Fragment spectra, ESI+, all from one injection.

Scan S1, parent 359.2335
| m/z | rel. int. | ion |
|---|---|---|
| 118.065 | 6 | C8H8N+ from *c1c[nH]c2ccccc12 |
| 130.065 | 7 | C9H8N+ indolylmethyl (quinolinium) |
| 132.080 | 5 | C9H10N+ from *Cc1c[nH]c2ccccc12 |
| 144.081 | 6 | C10H10N+ |
| 146.060 | 18 | C9H8NO+ |
| 159.092 | 42 | C10H11N2+ tryptophan immonium |
| 170.060 | 7 | C11H8NO+ |
| 187.087 | 5 | C11H11N2O+ |
| 188.071 | 88 | C11H10NO2+ from *C(Cc1c[nH]c2ccccc12)C(=O)O |
| 189.072 | 7 |  |
| 205.098 | 100 | C11H13N2O2+ from *NC(Cc1c[nH]c2ccccc12)C(=O)O |
| 206.100 | 7 |  |
| 313.229 | 14 |  |
| 359.233 | 21 | precursor |
-> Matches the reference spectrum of C10:0 N-Acyl Tryptophan. Formula C21H30N2O3, ion [M+H]+, structure CCCCCCCCCC(=O)NC(Cc1c[nH]c2ccccc12)C(=O)O. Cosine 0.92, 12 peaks. RT = 5.7 min

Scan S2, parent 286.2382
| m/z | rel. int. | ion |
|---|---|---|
| 86.096 | 51 | C5H12N+ |
| 132.102 | 100 | C6H14NO2+ |
| 133.105 | 7 |  |
| 155.144 | 10 | C10H19O+ |
| 240.233 | 7 | C15H30NO+ (loss of CH2O2) |
| 286.238 | 13 | precursor |
-> Ion formula C16H32NO3+; adduct and structure open. Class: Carboxylic acids and derivatives. RT = 5.8 min

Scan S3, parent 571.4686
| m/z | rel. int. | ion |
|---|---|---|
| 86.096 | 13 | C5H12N+ |
| 132.102 | 55 | C6H14NO2+ |
| 133.105 | 4 |  |
| 268.227 | 4 | C16H30NO2+ |
| 286.238 | 100 | C16H32NO3+ |
| 287.242 | 16 |  |
-> Ion formula C32H63N2O6+; adduct and structure open. RT = 5.8 min

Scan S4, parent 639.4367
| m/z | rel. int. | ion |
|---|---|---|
| 120.081 | 44 | C8H10N+ |
| 166.086 | 86 | C9H12NO2+ |
| 167.089 | 5 |  |
| 320.222 | 100 | C19H30NO3+ |
| 321.226 | 19 |  |
-> Ion formula C38H59N2O6+; adduct and structure open. Class: Carboxylic acids and derivatives. RT = 5.8 min

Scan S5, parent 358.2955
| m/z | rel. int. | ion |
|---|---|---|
| 76.038 | 51 |  |
| 95.086 | 4 | C7H11+ |
| 97.099 | 7 |  |
| 109.100 | 10 |  |
| 121.104 | 9 |  |
| 123.115 | 6 |  |
| 135.115 | 4 |  |
| 169.171 | 4 |  |
| 265.252 | 23 | C18H33O+ (loss of C2H7NO3) |
| 266.258 | 6 |  |
| 305.221 | 7 |  |
| 323.279 | 7 |  |
| 340.152 | 4 |  |
| 340.284 | 100 | C20H38NO3+ (loss of H2O) |
| 341.284 | 22 |  |
-> C20H39NO4, [M+H]+, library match (level 2). SMILES CCCCCCCCCCCCCCCC(O)CC(=O)NCC(=O)O Chain isomers are possible. RT = 5.9 min

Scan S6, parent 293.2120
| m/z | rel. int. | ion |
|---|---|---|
| 93.069 | 7 | C7H9+ |
| 95.088 | 6 |  |
| 97.102 | 5 |  |
| 105.070 | 7 | C8H9+ |
| 109.067 | 5 |  |
| 111.082 | 7 |  |
| 119.085 | 10 | C9H11+ |
| 121.101 | 14 | C9H13+ |
| 131.086 | 7 | C10H11+ |
| 133.102 | 7 | C10H13+ |
| 135.117 | 5 | C10H15+ |
| 137.097 | 5 | C9H13O+ |
| 137.134 | 5 |  |
| 145.102 | 7 | C11H13+ |
| 149.096 | 11 | C10H13O+ |
| 163.113 | 6 |  |
| 185.132 | 5 |  |
| 201.165 | 12 | C15H21+ (loss of C3H8O3) |
| 203.150 | 5 |  |
| 219.174 | 100 | C15H23O+ (loss of C3H6O2) |
| 220.177 | 13 |  |
| 221.153 | 6 | C14H21O2+ (loss of C4H8O) |
| 247.216 | 8 |  |
| 257.193 | 5 |  |
| 275.166 | 6 |  |
| 275.200 | 58 | C18H27O2+ (loss of H2O) |
| 276.203 | 20 |  |
| 293.213 | 15 | precursor |
-> Ion formula C18H29O3+; adduct and structure open. RT = 5.9 min

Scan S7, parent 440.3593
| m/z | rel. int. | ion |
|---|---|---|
| 85.105 | 6 |  |
| 87.047 | 7 |  |
| 89.060 | 55 | C4H9O2+ |
| 116.071 | 7 |  |
| 133.088 | 34 |  |
| 136.119 | 7 |  |
| 147.117 | 15 | C11H15+ |
| 149.023 | 10 |  |
| 177.117 | 19 |  |
| 206.107 | 7 |  |
| 273.245 | 10 |  |
| 277.213 | 8 |  |
| 278.242 | 6 |  |
| 283.176 | 89 | C12H27O7+ |
| 284.181 | 29 |  |
| 342.207 | 7 |  |
| 351.216 | 7 |  |
| 355.321 | 16 |  |
| 379.203 | 8 |  |
| 407.286 | 6 |  |
| 420.313 | 6 |  |
| 423.274 | 8 |  |
| 423.332 | 100 | C22H47O7+ (loss of NH3) |
| 424.339 | 15 |  |
| 426.218 | 6 |  |
| 426.903 | 6 |  |
| 438.222 | 6 |  |
| 440.356 | 37 | precursor |
-> Ion formula C22H50NO7+; adduct and structure open. Class: Organooxygen compounds. RT = 6.0 min

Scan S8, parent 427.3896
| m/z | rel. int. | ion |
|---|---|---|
| 86.096 | 8 | C5H12N+ |
| 128.107 | 22 | C7H14NO+ |
| 145.134 | 56 | C7H17N2O+ |
| 350.342 | 6 | C23H44NO+ (loss of C2H7NO2) |
| 367.372 | 5 |  |
| 409.379 | 100 | C25H49N2O2+ (loss of H2O) |
| 410.380 | 19 |  |
| 427.390 | 24 | precursor |
-> Likely formula C25H50N2O3 ([M+H]+, ion C25H51N2O3+). RT = 6.0 min.
Candidates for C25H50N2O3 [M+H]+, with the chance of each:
CCCCCCC(O)CCCCCCCCCCC(=O)NCCCCCNC(C)=O (in silico) 0.13
none of these 0.87

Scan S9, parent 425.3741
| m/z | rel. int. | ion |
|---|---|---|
| 86.096 | 7 | C5H12N+ |
| 128.107 | 10 | C7H14NO+ |
| 145.133 | 27 | C7H17N2O+ |
| 146.139 | 2 |  |
| 166.086 | 1 | C9H12NO2+ |
| 366.338 | 2 | C23H44NO2+ (loss of C2H5NO) |
| 383.365 | 4 |  |
| 384.368 | 1 |  |
| 425.374 | 100 | precursor |
-> Likely formula C25H48N2O3 ([M+H]+, ion C25H49N2O3+). RT = 6.2 min

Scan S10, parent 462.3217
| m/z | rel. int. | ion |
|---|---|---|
| 119.050 | 6 |  |
| 123.044 | 12 | C7H7O2+ |
| 133.100 | 5 | C10H13+ |
| 136.076 | 100 | C8H10NO+ |
| 137.079 | 13 |  |
| 141.128 | 9 | C9H17O+ |
| 147.044 | 4 | C9H7O2+ |
| 165.056 | 30 |  |
| 182.081 | 95 | C9H12NO3+ |
| 183.084 | 10 |  |
| 299.257 | 4 | C18H35O3+ |
| 416.319 | 33 |  |
| 417.321 | 14 |  |
| 444.313 | 16 |  |
| 462.322 | 73 | precursor |
-> Likely formula C27H43NO5 ([M+H]+, ion C27H44NO5+). Class: Carboxylic acids and derivatives. RT = 6.2 min

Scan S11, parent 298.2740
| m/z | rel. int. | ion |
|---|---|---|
| 81.071 | 30 | C6H9+ |
| 83.085 | 16 | C6H11+ |
| 93.069 | 5 | C7H9+ |
| 95.085 | 15 | C7H11+ |
| 97.101 | 17 | C7H13+ |
| 107.086 | 6 | C8H11+ |
| 109.101 | 16 | C8H13+ |
| 111.080 | 6 | C7H11O+ |
| 111.116 | 6 | C8H15+ |
| 118.087 | 51 | C5H12NO2+ |
| 119.085 | 5 | C9H11+ |
| 123.118 | 9 | C9H15+ |
| 137.128 | 5 |  |
| 141.126 | 26 |  |
| 163.149 | 6 |  |
| 165.162 | 8 |  |
| 169.161 | 6 |  |
| 179.178 | 9 |  |
| 245.225 | 15 |  |
| 252.269 | 8 | C17H34N+ (loss of CH2O2) |
| 253.255 | 19 |  |
| 263.236 | 17 | C18H31O+ (loss of H2O + NH3) |
| 278.224 | 7 |  |
| 279.229 | 15 |  |
| 281.249 | 24 |  |
| 282.252 | 13 |  |
| 282.282 | 24 |  |
| 298.274 | 100 | precursor |
-> Ion formula C18H36NO2+; adduct and structure open. RT = 6.2 min

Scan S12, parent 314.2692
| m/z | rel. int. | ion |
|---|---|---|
| 86.096 | 53 | C5H12N+ |
| 132.102 | 100 | C6H14NO2+ |
| 133.105 | 8 |  |
| 183.174 | 6 | C12H23O+ |
| 279.232 | 8 | C18H31O2+ (loss of H2O + NH3) |
| 314.271 | 15 | precursor |
-> Ion formula C18H36NO3+; adduct and structure open. Class: Carboxylic acids and derivatives. RT = 6.4 min

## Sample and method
Organism or sample type: Homo sapiens
Instrument: maXis impact HD
Method: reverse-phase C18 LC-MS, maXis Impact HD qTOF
Extract: 90% ethanol-water
Material: stool (fecal swab)
Study: American Gut Phase 1 - Metabolomics
